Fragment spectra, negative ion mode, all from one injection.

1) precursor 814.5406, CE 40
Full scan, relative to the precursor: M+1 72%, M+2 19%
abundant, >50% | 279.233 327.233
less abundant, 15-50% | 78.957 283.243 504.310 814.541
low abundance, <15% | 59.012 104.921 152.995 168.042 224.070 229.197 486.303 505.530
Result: Likely formula C47H78NO8P ([M-H]-, ion C47H77NO8P-). Likely class: Glycerophospholipids. Estimated probability 0.99. Observed at 4.9 min.
Ranked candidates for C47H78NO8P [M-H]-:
  CCC=CCC=CCC=CCC=CCC=CCC=CCCC(=O)OC(COC(=O)CCCCCCCC=CCC=CCCCCC)COP(=O)(O)OCCN(C)C, p=30%
  CCC=CCC=CCC=CCC=CCC=CCC=CCCC(=O)OCC(COP(=O)(O)OCCN(C)C)OC(=O)CCCCCCCC=CCC=CCCCCC, p=29%
  CCC=CCC=CCC=CCC=CCC=CCCCC(=O)OCC(COP(=O)(O)OCCN(C)C)OC(=O)CCCCCCC=CCC=CCC=CCCCCC, p=4%
  other, p=37%
Peaks:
  814.541 C47H77NO8P- (precursor)
  327.233 C22H31O2-
  283.243 C21H31-
  279.233 C18H31O2-
  229.197 C17H25-
  224.070 C7H15NO5P-
  168.042 C4H11NO4P-

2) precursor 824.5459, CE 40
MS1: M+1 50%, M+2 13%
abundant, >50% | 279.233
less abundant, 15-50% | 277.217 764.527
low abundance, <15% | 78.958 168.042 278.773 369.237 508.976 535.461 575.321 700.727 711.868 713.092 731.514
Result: Fragments are those of a phosphatidylcholine. Mass fits PC 18:2_18:3, C44H78NO8P, as [M+HCOO]-. Chain lengths come from the fragments; sn-positions and double-bond positions are open. Observed at 4.8 min.
Peaks:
  279.233 C18H31O2-
  277.217 C18H29O2-

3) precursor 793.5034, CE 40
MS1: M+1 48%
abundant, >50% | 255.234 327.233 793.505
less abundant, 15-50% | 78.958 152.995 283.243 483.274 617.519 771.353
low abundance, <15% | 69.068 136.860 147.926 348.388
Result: Level 3: PG 16:0_22:6 | C44H75O10P | [M-H]-. Double-bond positions are not determined. Observed at 4.9 min.
Peaks:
  793.505 C44H74O10P- (precursor)
  483.274 C29H39O6-
  327.233 C22H31O2-
  283.243 C21H31-
  255.234 C16H31O2-

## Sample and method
Source: Mus musculus
MS platform: Thermo Q Exactive Plus Orbitrap
Sample metadata: material: heart; method: negative ion mode, reversed phase C18; genotype: cardiomyocyte-specific Fgf21 knockout (aMHC-Cre); treatment: transverse aortic constriction; time: 8 weeks post-surgery
Project: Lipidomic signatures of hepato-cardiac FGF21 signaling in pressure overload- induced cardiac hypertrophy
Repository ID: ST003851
